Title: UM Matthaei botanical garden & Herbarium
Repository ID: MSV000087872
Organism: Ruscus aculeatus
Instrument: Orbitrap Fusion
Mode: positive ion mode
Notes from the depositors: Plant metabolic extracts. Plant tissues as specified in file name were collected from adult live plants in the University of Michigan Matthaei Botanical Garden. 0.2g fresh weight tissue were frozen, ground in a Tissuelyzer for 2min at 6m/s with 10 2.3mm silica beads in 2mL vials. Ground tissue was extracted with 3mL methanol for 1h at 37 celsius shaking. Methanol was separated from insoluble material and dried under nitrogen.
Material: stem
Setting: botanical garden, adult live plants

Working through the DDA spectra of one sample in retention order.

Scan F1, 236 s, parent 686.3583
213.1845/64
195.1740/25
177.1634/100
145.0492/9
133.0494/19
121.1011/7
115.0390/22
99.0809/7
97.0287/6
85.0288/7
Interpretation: Likely formula C30H52O16 ([M+NH4]+, ion C30H56NO16+). Likely class: Prenol lipids. Estimated probability 0.99.
Annotated peaks: 213.1845 = C13H25O2+; 195.1740 = C13H23O+; 177.1634 = C13H21+; 145.0492 = C6H9O4+; 133.0494 = C5H9O4+; 121.1011 = C9H13+; 115.0390 = C5H7O3+; 99.0809 = C6H11O+; 97.0287 = C5H5O2+; 85.0288 = C4H5O2+

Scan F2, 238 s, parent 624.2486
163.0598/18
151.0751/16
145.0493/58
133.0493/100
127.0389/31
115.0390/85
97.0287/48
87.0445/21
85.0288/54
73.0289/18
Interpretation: Likely formula C26H38O16 ([M+NH4]+, ion C26H42NO16+). Likely class: Organooxygen compounds. Estimated probability 0.99.
Annotated peaks: 163.0598 = C6H11O5+; 151.0751 = C9H11O2+; 145.0493 = C6H9O4+; 133.0493 = C5H9O4+; 115.0390 = C5H7O3+; 97.0287 = C5H5O2+; 87.0445 = C4H7O2+; 85.0288 = C4H5O2+; 73.0289 = C3H5O2+

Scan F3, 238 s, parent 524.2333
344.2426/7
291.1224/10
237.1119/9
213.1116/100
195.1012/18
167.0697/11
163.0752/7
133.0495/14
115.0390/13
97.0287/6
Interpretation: Likely formula C22H34O13 ([M+NH4]+, ion C22H38NO13+). Likely class: Organooxygen compounds. Estimated probability 0.94.
Annotated peaks: 344.2426 = C18H34NO5+; 237.1119 = C13H17O4+; 213.1116 = C11H17O4+; 195.1012 = C11H15O3+; 167.0697 = C9H11O3+; 163.0752 = C10H11O2+; 133.0495 = C5H9O4+; 115.0390 = C5H7O3+; 97.0287 = C5H5O2+
Chance of each structure for C22H34O13 [M+NH4]+: COc1cc(CCCO)cc(OC)c1OC1OC(COC2OCC(O)C(O)C2O)C(O)C(O)C1O (in silico), p=14%; something else, p=86%

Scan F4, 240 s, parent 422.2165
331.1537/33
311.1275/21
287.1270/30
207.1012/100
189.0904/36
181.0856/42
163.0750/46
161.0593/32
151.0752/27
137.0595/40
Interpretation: Likely formula C22H28O7 ([M+NH4]+, ion C22H32NO7+). Estimated probability 0.95.
Annotated peaks: 331.1537 = C19H23O5+ (C3H9NO2 lost); 311.1275 = C19H19O4+; 287.1270 = C17H19O4+; 207.1012 = C12H15O3+; 189.0904 = C12H13O2+; 181.0856 = C10H13O3+; 163.0750 = C10H11O2+; 161.0593 = C10H9O2+; 151.0752 = C9H11O2+; 137.0595 = C8H9O2+

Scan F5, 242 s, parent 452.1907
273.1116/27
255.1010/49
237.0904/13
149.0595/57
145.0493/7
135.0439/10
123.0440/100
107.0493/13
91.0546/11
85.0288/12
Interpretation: Likely formula C22H26O9 ([M+NH4]+, ion C22H30NO9+). Estimated probability 0.99.
Annotated peaks: 273.1116 = C16H17O4+; 255.1010 = C16H15O3+; 237.0904 = C16H13O2+; 149.0595 = C9H9O2+; 145.0493 = C6H9O4+; 135.0439 = C8H7O2+; 123.0440 = C7H7O2+; 107.0493 = C7H7O+; 91.0546 = C7H7+; 85.0288 = C4H5O2+

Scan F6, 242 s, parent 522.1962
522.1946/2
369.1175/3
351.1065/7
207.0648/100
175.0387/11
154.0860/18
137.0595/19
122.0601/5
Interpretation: Likely formula C25H31NO11 ([M+H]+, ion C25H32NO11+). Estimated probability 0.99.
Annotated peaks: 522.1946 = precursor; 351.1065 = C17H19O8+; 207.0648 = C11H11O4+; 175.0387 = C10H7O3+; 154.0860 = C8H12NO2+; 137.0595 = C8H9O2+; 122.0601 = C7H8NO+
Chance of each structure for C25H31NO11 [M+H]+: COc1cc(C=CC(=O)OCC2OC(Oc3cc(CCN)ccc3O)C(O)C(O)C2O)cc(OC)c1O (in silico), p=13%; something else, p=87%

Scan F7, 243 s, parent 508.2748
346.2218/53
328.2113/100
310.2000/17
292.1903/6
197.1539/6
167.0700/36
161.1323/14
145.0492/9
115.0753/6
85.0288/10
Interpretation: Ion formula C23H42NO11+; adduct and structure open. Estimated probability 0.98.
Annotated peaks: 346.2218 = C17H32NO6+; 328.2113 = C17H30NO5+; 310.2000 = C17H28NO4+; 197.1539 = C12H21O2+; 167.0700 = C9H11O3+; 161.1323 = C12H17+; 145.0492 = C6H9O4+; 115.0753 = C6H11O2+; 85.0288 = C4H5O2+

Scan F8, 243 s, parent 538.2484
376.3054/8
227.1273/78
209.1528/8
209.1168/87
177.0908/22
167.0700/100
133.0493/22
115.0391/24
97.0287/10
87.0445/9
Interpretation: Likely formula C23H36O13 ([M+NH4]+, ion C23H40NO13+). Estimated probability 0.79.
Annotated peaks: 227.1273 = C12H19O4+; 209.1528 = C13H21O2+; 209.1168 = C12H17O3+; 177.0908 = C11H13O2+; 167.0700 = C9H11O3+; 133.0493 = C5H9O4+; 115.0391 = C5H7O3+; 97.0287 = C5H5O2+; 87.0445 = C4H7O2+

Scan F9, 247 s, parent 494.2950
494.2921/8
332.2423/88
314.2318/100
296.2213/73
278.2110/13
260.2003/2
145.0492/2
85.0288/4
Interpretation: Ion formula C23H44NO10+; adduct and structure open. Likely class: Fatty Acyls. Estimated probability 0.97.
Annotated peaks: 494.2921 = precursor; 332.2423 = C17H34NO5+; 314.2318 = C17H32NO4+; 296.2213 = C17H30NO3+

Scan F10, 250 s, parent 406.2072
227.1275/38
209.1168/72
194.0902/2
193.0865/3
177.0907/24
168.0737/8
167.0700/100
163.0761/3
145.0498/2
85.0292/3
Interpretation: Likely formula C18H28O9 ([M+NH4]+, ion C18H32NO9+). Estimated probability 0.99.
Annotated peaks: 227.1275 = C12H19O4+; 209.1168 = C12H17O3+; 177.0907 = C11H13O2+; 167.0700 = C9H11O3+

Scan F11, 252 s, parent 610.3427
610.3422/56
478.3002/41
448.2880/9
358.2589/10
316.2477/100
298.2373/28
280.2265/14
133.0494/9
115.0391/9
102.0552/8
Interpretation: Level 4: C28H52NO13+.
Annotated peaks: 610.3422 = precursor; 478.3002 = C23H44NO9+; 358.2589 = C19H36NO5+; 316.2477 = C17H34NO4+; 298.2373 = C17H32NO3+; 280.2265 = C17H30NO2+; 133.0494 = C5H9O4+; 115.0391 = C5H7O3+; 102.0552 = C4H8NO2+

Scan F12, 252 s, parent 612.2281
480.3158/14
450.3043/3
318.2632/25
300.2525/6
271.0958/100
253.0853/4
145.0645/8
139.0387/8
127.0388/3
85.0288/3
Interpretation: Likely formula C28H34O14 ([M+NH4]+, ion C28H38NO14+). Estimated probability 0.94.
Annotated peaks: 271.0958 = C16H15O4+; 253.0853 = C16H13O3+; 145.0645 = C10H9O+; 139.0387 = C7H7O3+

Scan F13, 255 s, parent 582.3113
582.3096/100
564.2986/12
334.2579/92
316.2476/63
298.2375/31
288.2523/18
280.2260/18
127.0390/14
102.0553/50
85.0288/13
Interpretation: Tentative composition C26H48NO13+. Estimated probability 0.51.
Annotated peaks: 582.3096 = precursor; 334.2579 = C17H36NO5+; 316.2476 = C17H34NO4+; 298.2375 = C17H32NO3+; 288.2523 = C16H34NO3+; 280.2260 = C17H30NO2+; 102.0553 = C4H8NO2+; 85.0288 = C4H5O2+

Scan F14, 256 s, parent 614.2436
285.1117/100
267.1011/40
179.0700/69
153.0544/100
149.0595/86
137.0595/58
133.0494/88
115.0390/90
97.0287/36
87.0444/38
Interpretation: Likely formula C28H36O14 ([M+NH4]+, ion C28H40NO14+). Estimated probability 0.99.
Annotated peaks: 285.1117 = C17H17O4+; 267.1011 = C17H15O3+; 179.0700 = C10H11O3+; 153.0544 = C8H9O3+; 149.0595 = C9H9O2+; 137.0595 = C8H9O2+; 133.0494 = C5H9O4+; 115.0390 = C5H7O3+; 97.0287 = C5H5O2+; 87.0444 = C4H7O2+

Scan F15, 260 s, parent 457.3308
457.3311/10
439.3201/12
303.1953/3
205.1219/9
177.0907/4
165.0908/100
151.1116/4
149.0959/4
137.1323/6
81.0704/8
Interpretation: Tentative composition C29H45O4+. Likely class: Prenol lipids. Estimated probability 0.82.
Annotated peaks: 457.3311 = precursor; 439.3201 = C29H43O3+ (H2O lost); 205.1219 = C13H17O2+; 165.0908 = C10H13O2+; 149.0959 = C10H13O+; 137.1323 = C10H17+; 81.0704 = C6H9+

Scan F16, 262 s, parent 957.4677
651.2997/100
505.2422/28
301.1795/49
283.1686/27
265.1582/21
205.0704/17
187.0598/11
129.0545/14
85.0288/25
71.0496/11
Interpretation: Likely formula C47H72O20 ([M+H]+, ion C47H73O20+). Likely class: Steroids and steroid derivatives. Estimated probability 0.95.
Annotated peaks: 651.2997 = C33H47O13+; 505.2422 = C27H37O9+; 301.1795 = C19H25O3+; 283.1686 = C19H23O2+; 265.1582 = C19H21O+; 205.0704 = C8H13O6+; 187.0598 = C8H11O5+; 129.0545 = C6H9O3+; 85.0288 = C4H5O2+; 71.0496 = C4H7O+

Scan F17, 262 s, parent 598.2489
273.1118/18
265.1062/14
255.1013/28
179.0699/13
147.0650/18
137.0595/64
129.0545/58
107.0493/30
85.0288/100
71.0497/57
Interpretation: Likely formula C28H36O13 ([M+NH4]+, ion C28H40NO13+). Estimated probability 1.00.
Annotated peaks: 273.1118 = C16H17O4+; 265.1062 = C14H17O5+; 255.1013 = C16H15O3+; 179.0699 = C10H11O3+; 147.0650 = C6H11O4+; 137.0595 = C8H9O2+; 129.0545 = C6H9O3+; 107.0493 = C7H7O+; 85.0288 = C4H5O2+; 71.0497 = C4H7O+

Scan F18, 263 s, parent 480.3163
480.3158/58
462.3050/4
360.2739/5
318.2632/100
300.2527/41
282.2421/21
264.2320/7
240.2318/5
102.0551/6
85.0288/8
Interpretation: Ion formula C23H46NO9+; adduct and structure open. Likely class: Fatty Acyls. Estimated probability 0.97.
Annotated peaks: 480.3158 = precursor; 462.3050 = C23H44NO8+ (H2O lost); 360.2739 = C19H38NO5+; 318.2632 = C17H36NO4+; 300.2527 = C17H34NO3+; 282.2421 = C17H32NO2+; 240.2318 = C15H30NO+; 102.0551 = C4H8NO2+; 85.0288 = C4H5O2+

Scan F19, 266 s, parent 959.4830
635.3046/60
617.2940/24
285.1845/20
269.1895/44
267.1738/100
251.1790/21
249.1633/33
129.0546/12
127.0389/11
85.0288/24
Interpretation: Likely formula C47H74O20 ([M+H]+, ion C47H75O20+). Likely class: Steroids and steroid derivatives. Estimated probability 0.92.
Annotated peaks: 635.3046 = C33H47O12+; 617.2940 = C33H45O11+; 285.1845 = C19H25O2+; 269.1895 = C19H25O+; 267.1738 = C19H23O+; 251.1790 = C19H23+; 249.1633 = C19H21+; 129.0546 = C6H9O3+; 85.0288 = C4H5O2+

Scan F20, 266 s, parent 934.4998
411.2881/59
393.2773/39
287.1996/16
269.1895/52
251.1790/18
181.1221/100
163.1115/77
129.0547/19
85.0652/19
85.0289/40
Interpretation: Likely formula C45H72O19 ([M+NH4]+, ion C45H76NO19+). Likely class: Steroids and steroid derivatives. Estimated probability 0.97.
Annotated peaks: 411.2881 = C27H39O3+; 393.2773 = C27H37O2+; 287.1996 = C19H27O2+; 269.1895 = C19H25O+; 251.1790 = C19H23+; 181.1221 = C11H17O2+; 163.1115 = C11H15O+; 129.0547 = C6H9O3+; 85.0652 = C5H9O+; 85.0289 = C4H5O2+

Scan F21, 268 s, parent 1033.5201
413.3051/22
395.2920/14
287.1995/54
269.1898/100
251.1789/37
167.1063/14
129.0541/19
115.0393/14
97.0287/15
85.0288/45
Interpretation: Ion formula C50H81O22+; adduct and structure open. Likely class: Steroids and steroid derivatives. Estimated probability 1.00.
Annotated peaks: 413.3051 = C27H41O3+; 287.1995 = C19H27O2+; 269.1898 = C19H25O+; 251.1789 = C19H23+; 167.1063 = C10H15O2+; 129.0541 = C6H9O3+; 115.0393 = C5H7O3+; 97.0287 = C5H5O2+; 85.0288 = C4H5O2+

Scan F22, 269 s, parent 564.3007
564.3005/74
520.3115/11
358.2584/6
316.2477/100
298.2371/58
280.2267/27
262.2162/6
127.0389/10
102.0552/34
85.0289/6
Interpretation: Likely formula C26H45NO12 ([M+H]+, ion C26H46NO12+). Estimated probability 0.82.
Annotated peaks: 564.3005 = precursor; 520.3115 = C25H46NO10+ (CO2 lost); 358.2584 = C19H36NO5+; 316.2477 = C17H34NO4+; 298.2371 = C17H32NO3+; 280.2267 = C17H30NO2+; 262.2162 = C17H28NO+; 102.0552 = C4H8NO2+; 85.0289 = C4H5O2+

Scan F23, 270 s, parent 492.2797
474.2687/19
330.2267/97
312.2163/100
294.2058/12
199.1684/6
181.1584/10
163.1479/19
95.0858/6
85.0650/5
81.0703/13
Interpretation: Ion formula C23H42NO10+; adduct and structure open. Estimated probability 0.99.
Annotated peaks: 474.2687 = C23H40NO9+ (H2O lost); 330.2267 = C17H32NO5+; 312.2163 = C17H30NO4+; 294.2058 = C17H28NO3+; 199.1684 = C12H23O2+; 181.1584 = C12H21O+; 163.1479 = C12H19+; 95.0858 = C7H11+; 85.0650 = C5H9O+; 81.0703 = C6H9+

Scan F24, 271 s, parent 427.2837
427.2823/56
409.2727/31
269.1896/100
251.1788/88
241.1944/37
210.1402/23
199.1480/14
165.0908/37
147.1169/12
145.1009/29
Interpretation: Ion formula C27H39O4+; adduct and structure open. Estimated probability 0.99.
Annotated peaks: 427.2823 = precursor; 409.2727 = C27H37O3+ (H2O lost); 269.1896 = C19H25O+; 251.1788 = C19H23+; 241.1944 = C18H25+; 210.1402 = C16H18+•; 199.1480 = C15H19+; 165.0908 = C10H13O2+; 147.1169 = C11H15+; 145.1009 = C11H13+

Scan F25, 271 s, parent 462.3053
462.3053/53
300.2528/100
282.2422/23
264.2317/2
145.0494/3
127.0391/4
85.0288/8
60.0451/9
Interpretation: Tentative composition C23H44NO8+. Estimated probability 0.81.
Annotated peaks: 462.3053 = precursor; 300.2528 = C17H34NO3+; 282.2422 = C17H32NO2+; 85.0288 = C4H5O2+; 60.0451 = C2H6NO+

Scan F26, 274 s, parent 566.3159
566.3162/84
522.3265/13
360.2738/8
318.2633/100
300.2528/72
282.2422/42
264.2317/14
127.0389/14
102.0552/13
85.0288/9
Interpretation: Likely formula C26H47NO12 ([M+H]+, ion C26H48NO12+). Estimated probability 0.96.
Annotated peaks: 566.3162 = precursor; 522.3265 = C25H48NO10+ (CO2 lost); 360.2738 = C19H38NO5+; 318.2633 = C17H36NO4+; 300.2528 = C17H34NO3+; 282.2422 = C17H32NO2+; 264.2317 = C17H30NO+; 102.0552 = C4H8NO2+; 85.0288 = C4H5O2+

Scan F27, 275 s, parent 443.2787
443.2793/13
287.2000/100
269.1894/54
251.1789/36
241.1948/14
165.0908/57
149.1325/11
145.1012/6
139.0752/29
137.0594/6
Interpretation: Ion formula C27H39O5+; adduct and structure open. Estimated probability 1.00.
Annotated peaks: 443.2793 = precursor; 287.2000 = C19H27O2+; 269.1894 = C19H25O+; 251.1789 = C19H23+; 241.1948 = C18H25+; 165.0908 = C10H13O2+; 149.1325 = C11H17+; 145.1012 = C11H13+; 139.0752 = C8H11O2+; 137.0594 = C8H9O2+

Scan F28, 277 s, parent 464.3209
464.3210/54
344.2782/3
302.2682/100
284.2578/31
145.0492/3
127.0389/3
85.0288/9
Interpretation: Ion formula C23H46NO8+; adduct and structure open. Estimated probability 0.97.
Annotated peaks: 464.3210 = precursor; 302.2682 = C17H36NO3+; 284.2578 = C17H34NO2+; 85.0288 = C4H5O2+

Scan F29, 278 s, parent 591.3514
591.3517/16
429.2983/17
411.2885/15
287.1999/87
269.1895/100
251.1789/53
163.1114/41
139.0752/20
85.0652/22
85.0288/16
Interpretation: Likely formula C33H50O9 ([M+H]+, ion C33H51O9+). Likely class: Steroids and steroid derivatives. Estimated probability 0.87.
Annotated peaks: 591.3517 = precursor; 429.2983 = C27H41O4+; 411.2885 = C27H39O3+; 287.1999 = C19H27O2+; 269.1895 = C19H25O+; 251.1789 = C19H23+; 163.1114 = C11H15O+; 139.0752 = C8H11O2+; 85.0652 = C5H9O+; 85.0288 = C4H5O2+
Chance of each structure for C33H50O9 [M+H]+: C=C(CCC1=C(C)C2C(CC3C4CC=C5CC(O)CC(O)C5(C)C4CCC32C)O1)COC1OC(CO)C(O)C(O)C1O, p=4%; C=C1CCC2(OC1)OC1CC3C4CC=C5CC(OC6OC(CO)C(O)C(O)C6O)CC(O)C5(C)C4CCC3(C)C1C2C (in silico), p=4%; C=C1CCC2(OC1)OC1CC3C4CC=C5CC(OC6C(O)C(O)OC(CO)C6O)CC(O)C5(C)C4CCC3(C)C1C2C, p=3%; something else, p=89%

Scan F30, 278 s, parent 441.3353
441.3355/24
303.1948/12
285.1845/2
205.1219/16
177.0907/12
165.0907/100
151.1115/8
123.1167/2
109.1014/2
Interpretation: Ion formula C29H45O3+; adduct and structure open. Likely class: Prenol lipids. Estimated probability 1.00.
Annotated peaks: 441.3355 = precursor; 303.1948 = C19H27O3+; 205.1219 = C13H17O2+; 177.0907 = C11H13O2+; 165.0907 = C10H13O2+; 151.1115 = C10H15O+

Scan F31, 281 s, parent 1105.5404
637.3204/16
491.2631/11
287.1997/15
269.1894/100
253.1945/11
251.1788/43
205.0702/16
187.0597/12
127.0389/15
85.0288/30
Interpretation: Ion formula C53H85O24+; adduct and structure open. Likely class: Steroids and steroid derivatives. Estimated probability 0.99.
Annotated peaks: 637.3204 = C33H49O12+; 491.2631 = C27H39O8+; 287.1997 = C19H27O2+; 269.1894 = C19H25O+; 253.1945 = C19H25+; 251.1788 = C19H23+; 205.0702 = C8H13O6+; 187.0597 = C8H11O5+; 85.0288 = C4H5O2+

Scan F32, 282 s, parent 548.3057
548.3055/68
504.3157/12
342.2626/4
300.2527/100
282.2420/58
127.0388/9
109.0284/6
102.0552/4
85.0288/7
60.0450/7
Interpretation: Ion formula C26H46NO11+; adduct and structure open. Estimated probability 0.94.
Annotated peaks: 548.3055 = precursor; 504.3157 = C25H46NO9+ (CO2 lost); 342.2626 = C19H36NO4+; 300.2527 = C17H34NO3+; 282.2420 = C17H32NO2+; 109.0284 = C6H5O2+; 102.0552 = C4H8NO2+; 85.0288 = C4H5O2+; 60.0450 = C2H6NO+

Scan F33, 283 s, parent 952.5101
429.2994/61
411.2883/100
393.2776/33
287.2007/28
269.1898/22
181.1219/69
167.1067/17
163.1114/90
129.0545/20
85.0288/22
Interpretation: Likely formula C45H74O20 ([M+NH4]+, ion C45H78NO20+). Likely class: Steroids and steroid derivatives. Estimated probability 0.96.
Annotated peaks: 429.2994 = C27H41O4+; 411.2883 = C27H39O3+; 393.2776 = C27H37O2+; 287.2007 = C19H27O2+; 269.1898 = C19H25O+; 181.1219 = C11H17O2+; 167.1067 = C10H15O2+; 163.1114 = C11H15O+; 129.0545 = C6H9O3+; 85.0288 = C4H5O2+

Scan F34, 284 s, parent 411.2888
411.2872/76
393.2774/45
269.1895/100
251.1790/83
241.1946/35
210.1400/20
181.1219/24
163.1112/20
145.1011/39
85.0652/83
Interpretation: Ion formula C27H39O3+; adduct and structure open. Likely class: Steroids and steroid derivatives. May be an in-source fragment. Estimated probability 1.00. Co-elutes with F33, which gives this ion as a fragment: possibly formed in the source.
Annotated peaks: 411.2872 = precursor; 393.2774 = C27H37O2+ (H2O lost); 269.1895 = C19H25O+; 251.1790 = C19H23+; 241.1946 = C18H25+; 210.1400 = C16H18+•; 181.1219 = C11H17O2+; 163.1112 = C11H15O+; 145.1011 = C11H13+; 85.0652 = C5H9O+

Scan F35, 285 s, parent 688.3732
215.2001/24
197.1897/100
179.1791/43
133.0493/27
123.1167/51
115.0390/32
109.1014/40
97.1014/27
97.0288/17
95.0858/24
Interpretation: Likely formula C30H54O16 ([M+NH4]+, ion C30H58NO16+). Likely class: Prenol lipids. Estimated probability 0.97.
Annotated peaks: 215.2001 = C13H27O2+; 197.1897 = C13H25O+; 179.1791 = C13H23+; 133.0493 = C5H9O4+; 123.1167 = C9H15+; 115.0390 = C5H7O3+; 109.1014 = C8H13+; 97.1014 = C7H13+; 97.0288 = C5H5O2+; 95.0858 = C7H11+

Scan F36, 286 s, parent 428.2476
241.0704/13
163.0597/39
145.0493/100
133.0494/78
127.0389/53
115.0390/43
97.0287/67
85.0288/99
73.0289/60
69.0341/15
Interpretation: Likely formula C18H34O10 ([M+NH4]+, ion C18H38NO10+). Likely class: Fatty Acyls. Estimated probability 0.97.
Annotated peaks: 163.0597 = C6H11O5+; 145.0493 = C6H9O4+; 133.0494 = C5H9O4+; 115.0390 = C5H7O3+; 97.0287 = C5H5O2+; 85.0288 = C4H5O2+; 73.0289 = C3H5O2+; 69.0341 = C4H5O+

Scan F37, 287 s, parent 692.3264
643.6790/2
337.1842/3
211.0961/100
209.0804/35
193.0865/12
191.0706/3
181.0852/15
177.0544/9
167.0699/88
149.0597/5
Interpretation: Likely formula C35H46O13 ([M+NH4]+, ion C35H50NO13+). Estimated probability 0.96.
Annotated peaks: 211.0961 = C11H15O4+; 209.0804 = C11H13O4+; 193.0865 = C11H13O3+; 181.0852 = C10H13O3+; 177.0544 = C10H9O3+; 167.0699 = C9H11O3+; 149.0597 = C9H9O2+

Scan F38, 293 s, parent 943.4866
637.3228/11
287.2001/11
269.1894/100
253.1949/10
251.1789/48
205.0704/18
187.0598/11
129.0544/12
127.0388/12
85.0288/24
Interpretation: Likely formula C47H74O19 ([M+H]+, ion C47H75O19+). Likely class: Steroids and steroid derivatives. Estimated probability 0.97.
Annotated peaks: 637.3228 = C33H49O12+; 287.2001 = C19H27O2+; 269.1894 = C19H25O+; 253.1949 = C19H25+; 251.1789 = C19H23+; 205.0704 = C8H13O6+; 187.0598 = C8H11O5+; 129.0544 = C6H9O3+; 85.0288 = C4H5O2+
